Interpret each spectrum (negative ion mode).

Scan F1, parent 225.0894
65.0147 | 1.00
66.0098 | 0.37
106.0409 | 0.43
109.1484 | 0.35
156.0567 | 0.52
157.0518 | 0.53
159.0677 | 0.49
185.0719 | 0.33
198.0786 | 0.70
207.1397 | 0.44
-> C11H9N6-; most likely C11H10N6 as [M-H]-. No structure assigned. Elutes at 1.4 min. Collision energy 77.
Peak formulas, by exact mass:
65.0147 = C3HN2- (loss of C8H8N4)
106.0409 = C5H4N3- (loss of C6H5N3)
156.0567 = C9H6N3- (loss of C2H3N3)
157.0518 = C8H5N4- (loss of C3H4N2)
159.0677 = C8H7N4- (loss of C3H2N2)
198.0786 = C10H8N5- (loss of HCN)

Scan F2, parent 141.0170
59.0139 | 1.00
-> Composition C4H6NaO4-; not identified further. Another ion of the same compound would help confirm this. Elutes at 6.5 min. Collision energy 77.
Peak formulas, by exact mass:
59.0139 = C2H3O2- (loss of C2H3NaO2)

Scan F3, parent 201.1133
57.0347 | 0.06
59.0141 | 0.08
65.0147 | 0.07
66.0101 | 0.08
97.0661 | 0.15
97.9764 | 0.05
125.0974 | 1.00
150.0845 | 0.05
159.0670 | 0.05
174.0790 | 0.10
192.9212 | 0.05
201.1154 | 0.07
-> Composition C10H17O4-; not identified further. Elutes at 1.4 min. Collision energy 77.
Peak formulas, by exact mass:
57.0347 = C3H5O- (loss of C7H12O3)
59.0141 = C2H3O2- (loss of C8H14O2)
97.0661 = C6H9O- (loss of C4H8O3)
125.0974 = C8H13O- (loss of C2H4O3)
159.0670 = C7H11O4- (loss of C3H6)
201.1154 = C10H17O4- precursor

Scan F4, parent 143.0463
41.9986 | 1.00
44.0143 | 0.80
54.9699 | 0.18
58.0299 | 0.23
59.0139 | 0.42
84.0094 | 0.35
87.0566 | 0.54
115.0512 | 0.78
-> Composition C5H7N2O3-; not identified further. Elutes at 6.0 min. Collision energy 77.
Peak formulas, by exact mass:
41.9986 = CNO- (loss of C4H7NO2)
44.0143 = CH2NO- (loss of C4H5NO2)
58.0299 = C2H4NO- (loss of C3H3NO2)
59.0139 = C2H3O2- (loss of C3H4N2O)
84.0094 = C3H2NO2- (loss of C2H5NO)
87.0566 = C3H7N2O- (loss of C2O2)
115.0512 = C4H7N2O2- (loss of CO)

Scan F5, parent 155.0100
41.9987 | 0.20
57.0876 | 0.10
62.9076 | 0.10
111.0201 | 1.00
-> C5H3N2O4-; most likely C5H4N2O4 as [M-H]-. No structure assigned. Elutes at 5.7 min. Collision energy 77.
Structure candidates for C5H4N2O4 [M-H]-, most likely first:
Orotic acid, O=C(O)c1cc(O)nc(O)n1: 0.36
1H-pyrazole-3,5-dicarboxylic acid, O=C(O)c1cc(C(=O)O)[nH]n1: 0.04
not listed: 0.60
Peak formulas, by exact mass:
41.9987 = CNO- (loss of C4H3NO3)
111.0201 = C4H3N2O2- (loss of CO2)

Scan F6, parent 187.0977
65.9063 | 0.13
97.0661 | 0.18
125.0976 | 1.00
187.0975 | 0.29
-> C9H15O4-; most likely C9H16O4 as [M-H]-. No structure assigned. Elutes at 7.9 min. Collision energy 77.
Structure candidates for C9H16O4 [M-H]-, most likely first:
Azelaic acid, O=C(O)CCCCCCCC(=O)O: 0.48
2-propylhexanedioic acid, CCCC(CCCC(=O)O)C(=O)O: 0.03
not listed: 0.49
Peak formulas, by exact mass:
97.0661 = C6H9O- (loss of C3H6O3)
125.0976 = C8H13O- (loss of CH2O3)
187.0975 = C9H15O4- precursor

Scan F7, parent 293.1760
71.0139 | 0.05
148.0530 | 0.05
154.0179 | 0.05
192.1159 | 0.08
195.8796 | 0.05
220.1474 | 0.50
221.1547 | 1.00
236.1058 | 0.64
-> Not annotated. Elutes at 5.9 min. Collision energy 77.

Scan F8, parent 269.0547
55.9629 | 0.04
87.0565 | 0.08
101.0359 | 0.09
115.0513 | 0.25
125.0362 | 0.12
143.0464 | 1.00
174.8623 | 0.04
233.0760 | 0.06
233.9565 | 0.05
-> C8H14ClN2O6-; most likely C8H14N2O6 as [M+Cl]-. No structure assigned. Elutes at 5.9 min. Collision energy 77.
Structure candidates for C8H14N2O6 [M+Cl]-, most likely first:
O=CNCC(=O)NC1OC(CO)C(O)C1O: 0.25
O=CNCC(=O)NC1OCC(O)C(O)C1O (in silico): 0.10
NC(=O)CN(C=O)C1OC(CO)C(O)C1O: 0.06
not listed: 0.59
Peak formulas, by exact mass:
87.0565 = C3H7N2O- (loss of C5H7ClO5)
101.0359 = C3H5N2O2- (loss of C5H9ClO4)
115.0513 = C4H7N2O2- (loss of C4H7ClO4)
125.0362 = C5H5N2O2- (loss of C3H9ClO4)
143.0464 = C5H7N2O3- (loss of C3H7ClO3)

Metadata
Organism or sample type: Escherichia coli
MS platform: Thermo Orbitrap Exploris 240
Preparation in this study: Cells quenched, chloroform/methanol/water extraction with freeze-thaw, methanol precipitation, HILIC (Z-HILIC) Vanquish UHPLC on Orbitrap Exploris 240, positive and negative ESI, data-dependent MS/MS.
Material: bacterial cell pellet
Dose: 4x MIC
Strain: clinical isolate
Time: 2 h
Project: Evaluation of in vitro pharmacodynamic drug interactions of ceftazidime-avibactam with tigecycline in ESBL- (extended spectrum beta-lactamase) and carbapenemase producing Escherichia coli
